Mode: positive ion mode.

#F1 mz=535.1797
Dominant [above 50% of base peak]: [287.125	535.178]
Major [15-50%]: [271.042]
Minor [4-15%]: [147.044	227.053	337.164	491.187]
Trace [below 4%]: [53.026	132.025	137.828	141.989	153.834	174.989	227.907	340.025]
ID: Ion C24H32NaO12+, likely [M+Na]+ of C24H32O12; structure open. It comes off at 350 s.
Annotated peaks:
535.178 C24H32NaO12+ precursor
337.164 C18H25O6+
287.125 C15H20NaO4+
271.042 C9H12NaO8+
227.053 C8H12NaO6+
147.044 C9H7O2+

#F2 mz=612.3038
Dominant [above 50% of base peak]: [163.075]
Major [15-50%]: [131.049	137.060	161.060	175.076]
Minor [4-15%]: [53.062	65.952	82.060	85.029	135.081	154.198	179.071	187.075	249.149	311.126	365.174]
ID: Ion C30H46NO12+, likely [M+NH4]+ of C30H42O12; structure open. It comes off at 372 s.
Annotated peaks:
249.149 C15H21O3+
187.075 C12H11O2+
179.071 C10H11O3+
175.076 C11H11O2+
163.075 C10H11O2+
161.060 C10H9O2+
137.060 C8H9O2+
135.081 C9H11O+
131.049 C9H7O+
85.029 C4H5O2+

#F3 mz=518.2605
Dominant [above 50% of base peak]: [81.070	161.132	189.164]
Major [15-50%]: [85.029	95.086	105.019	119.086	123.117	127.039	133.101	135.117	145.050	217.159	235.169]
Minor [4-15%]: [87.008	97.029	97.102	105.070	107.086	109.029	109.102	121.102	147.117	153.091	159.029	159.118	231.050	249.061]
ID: Ion C24H40NO11+, likely [M+NH4]+ of C24H36O11; structure open. It comes off at 360 s.
Annotated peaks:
249.061 C9H13O8+
235.169 C15H23O2+
231.050 C9H11O7+
217.159 C15H21O+
189.164 C14H21+
161.132 C12H17+
159.118 C12H15+
159.029 C6H7O5+
153.091 C9H13O2+
147.117 C11H15+
145.050 C6H9O4+
135.117 C10H15+
133.101 C10H13+
127.039 C6H7O3+
123.117 C9H15+
121.102 C9H13+
119.086 C9H11+
109.102 C8H13+
109.029 C6H5O2+
107.086 C8H11+
105.070 C8H9+
105.019 C3H5O4+
97.102 C7H13+
97.029 C5H5O2+
95.086 C7H11+
87.008 C3H3O3+
85.029 C4H5O2+
81.070 C6H9+

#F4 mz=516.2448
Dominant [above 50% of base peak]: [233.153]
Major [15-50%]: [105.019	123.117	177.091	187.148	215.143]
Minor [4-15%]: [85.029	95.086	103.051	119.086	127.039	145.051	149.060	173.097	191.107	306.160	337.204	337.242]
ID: Ion C24H38NO11+, likely [M+NH4]+ of C24H34O11; structure open. It comes off at 362 s.
Annotated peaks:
233.153 C15H21O2+
215.143 C15H19O+
191.107 C12H15O2+
187.148 C14H19+
177.091 C11H13O2+
173.097 C12H13O+
149.060 C9H9O2+
145.051 C6H9O4+
127.039 C6H7O3+
123.117 C9H15+
119.086 C9H11+
105.019 C3H5O4+
95.086 C7H11+
85.029 C4H5O2+

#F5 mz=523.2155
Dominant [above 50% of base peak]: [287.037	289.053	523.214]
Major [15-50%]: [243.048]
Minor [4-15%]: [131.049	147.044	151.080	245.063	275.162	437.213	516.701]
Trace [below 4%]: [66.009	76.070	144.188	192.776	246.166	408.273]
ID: Ion C24H36NaO11+, likely [M+Na]+ of C24H36O11; structure open. It comes off at 360 s.
Annotated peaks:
523.214 C24H36NaO11+ precursor
289.053 C9H14NaO9+
287.037 C9H12NaO9+
275.162 C15H24NaO3+
245.063 C8H14NaO7+
243.048 C8H12NaO7+
147.044 C9H7O2+
131.049 C9H7O+

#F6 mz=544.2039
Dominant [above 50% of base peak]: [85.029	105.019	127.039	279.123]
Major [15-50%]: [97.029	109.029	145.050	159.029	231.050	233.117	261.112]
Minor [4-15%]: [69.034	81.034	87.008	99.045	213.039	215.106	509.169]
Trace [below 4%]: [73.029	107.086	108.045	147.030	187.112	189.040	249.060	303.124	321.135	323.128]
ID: Ion C24H34NO13+, likely [M+NH4]+ of C24H30O13; structure open. It comes off at 344 s.
Annotated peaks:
279.123 C15H19O5+
233.117 C14H17O3+
231.050 C9H11O7+
215.106 C14H15O2+
213.039 C9H9O6+
159.029 C6H7O5+
145.050 C6H9O4+
127.039 C6H7O3+
109.029 C6H5O2+
105.019 C3H5O4+
99.045 C5H7O2+
97.029 C5H5O2+
87.008 C3H3O3+
85.029 C4H5O2+
81.034 C5H5O+
69.034 C4H5O+

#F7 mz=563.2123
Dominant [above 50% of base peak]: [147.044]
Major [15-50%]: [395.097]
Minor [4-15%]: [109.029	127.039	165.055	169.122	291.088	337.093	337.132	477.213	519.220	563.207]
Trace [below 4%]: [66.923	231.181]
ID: Ion formula C28H35O12+; adduct and structure open. It comes off at 348 s.
Annotated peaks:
563.207 C28H35O12+ precursor
477.213 C25H33O9+
395.097 C18H19O10+
337.093 C16H17O8+
291.088 C15H15O6+
169.122 C10H17O2+
165.055 C9H9O3+
147.044 C9H7O2+
127.039 C6H7O3+
109.029 C6H5O2+

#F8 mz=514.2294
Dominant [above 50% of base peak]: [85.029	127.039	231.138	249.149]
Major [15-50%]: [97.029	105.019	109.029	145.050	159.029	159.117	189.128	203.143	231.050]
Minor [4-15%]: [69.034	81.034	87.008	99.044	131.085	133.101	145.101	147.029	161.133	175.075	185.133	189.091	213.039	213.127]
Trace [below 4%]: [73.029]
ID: Ion C24H36NO11+, likely [M+NH4]+ of C24H32O11; structure open. It comes off at 383 s.
Annotated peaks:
249.149 C15H21O3+
231.138 C15H19O2+
231.050 C9H11O7+
213.127 C15H17O+
213.039 C9H9O6+
203.143 C14H19O+
189.128 C13H17O+
189.091 C12H13O2+
185.133 C14H17+
175.075 C11H11O2+
161.133 C12H17+
159.117 C12H15+
159.029 C6H7O5+
147.029 C5H7O5+
145.101 C11H13+
145.050 C6H9O4+
133.101 C10H13+
131.085 C10H11+
127.039 C6H7O3+
109.029 C6H5O2+
105.019 C3H5O4+
99.044 C5H7O2+
97.029 C5H5O2+
87.008 C3H3O3+
85.029 C4H5O2+
81.034 C5H5O+
69.034 C4H5O+

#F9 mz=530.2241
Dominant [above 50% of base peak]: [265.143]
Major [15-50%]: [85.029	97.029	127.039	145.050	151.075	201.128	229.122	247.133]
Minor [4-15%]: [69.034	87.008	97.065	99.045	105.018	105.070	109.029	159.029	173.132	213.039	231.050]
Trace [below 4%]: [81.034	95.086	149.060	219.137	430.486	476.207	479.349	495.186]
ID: Ion C24H36NO12+, likely [M+NH4]+ of C24H32O12; structure open. It comes off at 350 s.
Annotated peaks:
265.143 C15H21O4+
247.133 C15H19O3+
231.050 C9H11O7+
229.122 C15H17O2+
213.039 C9H9O6+
201.128 C14H17O+
173.132 C13H17+
159.029 C6H7O5+
151.075 C9H11O2+
145.050 C6H9O4+
127.039 C6H7O3+
109.029 C6H5O2+
105.070 C8H9+
105.018 C3H5O4+
99.045 C5H7O2+
97.065 C6H9O+
97.029 C5H5O2+
87.008 C3H3O3+
85.029 C4H5O2+
69.034 C4H5O+

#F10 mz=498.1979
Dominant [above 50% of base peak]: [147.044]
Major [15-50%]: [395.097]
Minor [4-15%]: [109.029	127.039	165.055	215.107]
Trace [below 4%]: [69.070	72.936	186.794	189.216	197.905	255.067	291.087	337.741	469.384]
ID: Ion C23H32NO11+, likely [M+NH4]+ of C23H28O11; structure open. It comes off at 352 s.
Annotated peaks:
395.097 C18H19O10+
215.107 C14H15O2+
165.055 C9H9O3+
147.044 C9H7O2+
127.039 C6H7O3+
109.029 C6H5O2+

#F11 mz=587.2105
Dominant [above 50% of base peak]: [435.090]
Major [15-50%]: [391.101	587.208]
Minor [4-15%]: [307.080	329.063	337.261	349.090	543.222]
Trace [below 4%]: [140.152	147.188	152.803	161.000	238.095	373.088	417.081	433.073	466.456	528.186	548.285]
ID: Ion C28H36NaO12+, likely [M+Na]+ of C28H36O12; structure open. It comes off at 379 s.
Annotated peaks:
587.208 C28H36NaO12+ precursor
543.222 C27H36NaO10+
435.090 C18H20NaO11+
391.101 C17H20NaO9+
349.090 C15H18NaO8+
329.063 C15H14NaO7+
307.080 C13H16NaO7+

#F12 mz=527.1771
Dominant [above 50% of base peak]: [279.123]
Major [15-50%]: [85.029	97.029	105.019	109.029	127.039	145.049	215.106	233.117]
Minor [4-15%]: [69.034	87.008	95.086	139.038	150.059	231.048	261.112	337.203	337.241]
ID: Ion C24H31O13+, likely [M+H]+ of C24H30O13; structure open. It comes off at 343 s.
Annotated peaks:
279.123 C15H19O5+
261.112 C15H17O4+
233.117 C14H17O3+
145.049 C6H9O4+
139.038 C7H7O3+
127.039 C6H7O3+
109.029 C6H5O2+
105.019 C3H5O4+
97.029 C5H5O2+
95.086 C7H11+
87.008 C3H3O3+
85.029 C4H5O2+
69.034 C4H5O+

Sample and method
Sample origin: Pyrrosia lingua
Instrument: Orbitrap Fusion
Run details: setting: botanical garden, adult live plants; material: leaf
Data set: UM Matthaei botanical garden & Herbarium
Keywords: Plant peptides
